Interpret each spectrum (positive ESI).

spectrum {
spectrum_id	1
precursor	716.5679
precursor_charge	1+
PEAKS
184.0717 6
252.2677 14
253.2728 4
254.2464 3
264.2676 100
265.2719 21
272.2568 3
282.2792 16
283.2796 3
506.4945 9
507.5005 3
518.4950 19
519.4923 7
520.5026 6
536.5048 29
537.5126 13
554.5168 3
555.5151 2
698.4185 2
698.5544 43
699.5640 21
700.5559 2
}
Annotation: Ion C40H78NO9+, likely [M+H]+ of C40H77NO9; structure open. Class: Sphingolipids. Observed at 12.4 min.
Assigned peaks: 252.2677 = C17H34N+; 264.2676 = C18H34N+; 282.2792 = C18H36NO+; 506.4945 = C33H64NO2+; 518.4950 = C34H64NO2+; 519.4923 = C38H63+; 536.5048 = C34H66NO3+; 698.5544 = C40H76NO8+

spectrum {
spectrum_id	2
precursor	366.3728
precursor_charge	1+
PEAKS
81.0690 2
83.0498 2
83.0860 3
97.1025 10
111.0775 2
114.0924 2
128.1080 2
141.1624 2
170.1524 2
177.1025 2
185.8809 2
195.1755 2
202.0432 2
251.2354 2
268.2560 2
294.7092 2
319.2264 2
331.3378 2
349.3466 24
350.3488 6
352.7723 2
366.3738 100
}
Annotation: The ion is C24H48NO+. Observed at 12.4 min.
Assigned peaks: 81.0690 = C6H9+; 83.0498 = C5H7O+; 83.0860 = C6H11+; 141.1624 = C10H21+; 170.1524 = C10H20NO+; 251.2354 = C17H31O+; 331.3378 = C24H43+; 349.3466 = C24H45O+; 366.3738 = C24H48NO+ precursor

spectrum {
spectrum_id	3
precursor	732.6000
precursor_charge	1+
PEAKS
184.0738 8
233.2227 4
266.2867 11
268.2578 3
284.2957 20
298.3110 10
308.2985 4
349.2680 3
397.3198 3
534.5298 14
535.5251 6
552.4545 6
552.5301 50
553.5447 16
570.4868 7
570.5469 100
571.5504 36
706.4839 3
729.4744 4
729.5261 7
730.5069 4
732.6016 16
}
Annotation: Ion C41H82NO9+, likely [M+H]+ of C41H81NO9; structure open. Class: Sphingolipids. Observed at 12.4 min.
Assigned peaks: 284.2957 = C18H38NO+; 298.3110 = C19H40NO+; 535.5251 = C39H67+; 552.5301 = C35H70NO3+; 570.5469 = C35H72NO4+; 732.6016 = C41H82NO9+ precursor

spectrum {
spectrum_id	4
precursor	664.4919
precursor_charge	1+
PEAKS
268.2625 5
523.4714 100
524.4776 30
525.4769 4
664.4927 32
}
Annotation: Lipid: PE 30:0 (C35H70NO8P, [M+H]+). Observed at 12.7 min.
Assigned peaks: 268.2625 = C17H34NO+; 523.4714 = C33H63O4+; 664.4927 = C35H71NO8P+ precursor

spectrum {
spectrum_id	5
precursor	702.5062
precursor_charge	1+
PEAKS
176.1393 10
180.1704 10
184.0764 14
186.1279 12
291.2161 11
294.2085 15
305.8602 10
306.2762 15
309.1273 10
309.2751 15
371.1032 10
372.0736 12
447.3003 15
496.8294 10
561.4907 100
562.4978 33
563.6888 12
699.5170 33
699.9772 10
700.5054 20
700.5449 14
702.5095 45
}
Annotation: The ion is C38H73NO8P+. Class: Glycerophospholipids. Observed at 12.8 min.
Assigned peaks: 184.0764 = C12H10NO+; 186.1279 = C13H16N+; 291.2161 = C15H31O5+; 561.4907 = C36H65O4+; 562.4978 = C32H69NO4P+; 702.5095 = C38H73NO8P+ precursor

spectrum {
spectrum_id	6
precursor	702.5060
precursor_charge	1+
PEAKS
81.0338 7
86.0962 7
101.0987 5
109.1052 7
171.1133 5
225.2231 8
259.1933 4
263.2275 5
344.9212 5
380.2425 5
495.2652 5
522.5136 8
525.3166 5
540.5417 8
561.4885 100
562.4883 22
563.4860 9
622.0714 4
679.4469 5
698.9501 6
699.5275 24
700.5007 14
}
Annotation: PE 33:2, C38H72NO8P, [M+H]+; phosphatidylethanolamine by its class-specific fragments. Observed at 12.9 min.
Assigned peaks: 81.0338 = C5H5O+; 380.2425 = C21H34NO5+; 561.4885 = C36H65O4+

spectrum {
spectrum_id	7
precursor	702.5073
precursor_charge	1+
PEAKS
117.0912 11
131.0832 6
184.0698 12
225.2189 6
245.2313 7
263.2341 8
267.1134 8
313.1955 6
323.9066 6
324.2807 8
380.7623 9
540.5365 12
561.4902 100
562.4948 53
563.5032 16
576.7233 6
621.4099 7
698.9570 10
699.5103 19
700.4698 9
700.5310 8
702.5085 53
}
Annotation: The ion is C38H73NO8P+. Class: Glycerophospholipids. Observed at 12.9 min.
Assigned peaks: 117.0912 = C6H13O2+; 267.1134 = C14H20O3P+; 313.1955 = C24H25+; 540.5365 = C34H70NO3+; 561.4902 = C36H65O4+; 562.4948 = C32H69NO4P+; 563.5032 = C36H67O4+; 702.5085 = C38H73NO8P+ precursor

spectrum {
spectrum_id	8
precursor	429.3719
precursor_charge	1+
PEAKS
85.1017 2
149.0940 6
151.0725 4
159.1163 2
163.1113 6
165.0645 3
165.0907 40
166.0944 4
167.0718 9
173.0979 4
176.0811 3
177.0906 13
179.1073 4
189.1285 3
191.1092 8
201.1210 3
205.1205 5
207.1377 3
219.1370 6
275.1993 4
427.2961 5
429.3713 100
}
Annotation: The ion is C29H49O2+. Observed at 12.9 min.
Assigned peaks: 85.1017 = C6H13+; 159.1163 = C12H15+; 163.1113 = C11H15O+; 165.0907 = C10H13O2+; 177.0906 = C11H13O2+; 179.1073 = C11H15O2+; 205.1205 = C13H17O2+; 207.1377 = C13H19O2+; 219.1370 = C14H19O2+; 275.1993 = C18H27O2+; 429.3713 = C29H49O2+ precursor

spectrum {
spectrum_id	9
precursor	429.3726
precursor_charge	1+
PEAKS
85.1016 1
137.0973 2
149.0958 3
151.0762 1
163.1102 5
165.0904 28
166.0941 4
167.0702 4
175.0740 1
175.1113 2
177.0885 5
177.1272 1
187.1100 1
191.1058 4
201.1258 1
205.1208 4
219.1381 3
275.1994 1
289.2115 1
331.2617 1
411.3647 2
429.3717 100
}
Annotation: The ion is C29H49O2+. Class: Prenol lipids. Observed at 13.0 min.
Assigned peaks: 85.1016 = C6H13+; 149.0958 = C10H13O+; 151.0762 = C9H11O2+; 165.0904 = C10H13O2+; 175.0740 = C11H11O2+; 175.1113 = C12H15O+; 177.1272 = C12H17O+; 191.1058 = C12H15O2+; 201.1258 = C14H17O+; 205.1208 = C13H17O2+; 219.1381 = C14H19O2+; 275.1994 = C18H27O2+; 331.2617 = C22H35O2+; 429.3717 = C29H49O2+ precursor

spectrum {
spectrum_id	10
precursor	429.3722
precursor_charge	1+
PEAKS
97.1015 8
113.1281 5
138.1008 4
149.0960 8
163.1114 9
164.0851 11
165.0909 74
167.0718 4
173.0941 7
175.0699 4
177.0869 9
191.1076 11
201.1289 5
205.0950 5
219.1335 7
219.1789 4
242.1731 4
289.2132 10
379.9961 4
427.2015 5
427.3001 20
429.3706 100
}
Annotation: The ion is C29H49O2+. Observed at 13.6 min.
Assigned peaks: 97.1015 = C7H13+; 149.0960 = C10H13O+; 163.1114 = C11H15O+; 165.0909 = C10H13O2+; 191.1076 = C12H15O2+; 429.3706 = C29H49O2+ precursor

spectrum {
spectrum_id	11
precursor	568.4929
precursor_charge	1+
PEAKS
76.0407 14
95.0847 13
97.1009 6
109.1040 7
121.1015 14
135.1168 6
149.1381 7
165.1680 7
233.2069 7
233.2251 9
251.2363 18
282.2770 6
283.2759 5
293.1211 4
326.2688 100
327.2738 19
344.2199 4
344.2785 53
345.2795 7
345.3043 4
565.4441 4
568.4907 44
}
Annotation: Ion C34H66NO5+, likely [M+H]+ of C34H65NO5; structure open. Class: Carboxylic acids and derivatives. Observed at 13.8 min.
Possible structures for C34H65NO5 [M+H]+ (probability): 0.49 CC(C)CCCCCCCCCCCC(=O)OC(CCCCCCCCCCCC(C)C)CC(=O)NCC(=O)O; 0.09 CCCCCCCCCCCCCCC(CC(=O)NCC(=O)O)OC(=O)CCCCCCCCCCCC(C)C; 0.42 not listed
Assigned peaks: 95.0847 = C7H11+; 97.1009 = C7H13+; 121.1015 = C9H13+; 135.1168 = C10H15+; 233.2251 = C17H29+; 251.2363 = C17H31O+; 282.2770 = C18H36NO+; 326.2688 = C19H36NO3+; 344.2785 = C19H38NO4+; 568.4907 = C34H66NO5+ precursor

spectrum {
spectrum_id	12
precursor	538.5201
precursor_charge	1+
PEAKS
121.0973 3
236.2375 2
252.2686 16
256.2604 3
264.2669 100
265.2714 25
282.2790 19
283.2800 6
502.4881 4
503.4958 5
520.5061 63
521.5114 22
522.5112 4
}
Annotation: Lipid: Cer 18:1;O2/16:0 (C34H67NO3, [M+H]+). Observed at 13.8 min.
Assigned peaks: 252.2686 = C17H34N+; 264.2669 = C18H34N+; 282.2790 = C18H36NO+; 520.5061 = C34H66NO2+

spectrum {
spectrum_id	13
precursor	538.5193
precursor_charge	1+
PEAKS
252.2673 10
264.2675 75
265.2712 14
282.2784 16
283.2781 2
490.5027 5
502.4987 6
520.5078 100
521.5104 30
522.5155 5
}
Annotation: ceramide; Cer 18:1;O2/16:0; C34H67NO3; [M+H]+. Observed at 13.9 min.
Assigned peaks: 252.2673 = C17H34N+; 264.2675 = C18H34N+; 282.2784 = C18H36NO+; 502.4987 = C34H64NO+; 520.5078 = C34H66NO2+

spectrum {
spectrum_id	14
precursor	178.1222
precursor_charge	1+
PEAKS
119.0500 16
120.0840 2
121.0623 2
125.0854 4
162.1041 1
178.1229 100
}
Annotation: The ion is C11H16NO+. Observed at 14.7 min.
Assigned peaks: 119.0500 = C8H7O+; 178.1229 = C11H16NO+ precursor

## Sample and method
Source: Mus musculus
MS platform: maXis
Preparation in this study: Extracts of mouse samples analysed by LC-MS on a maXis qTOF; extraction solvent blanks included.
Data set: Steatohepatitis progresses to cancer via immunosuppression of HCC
Keywords: HCC, NAFLD, NASH
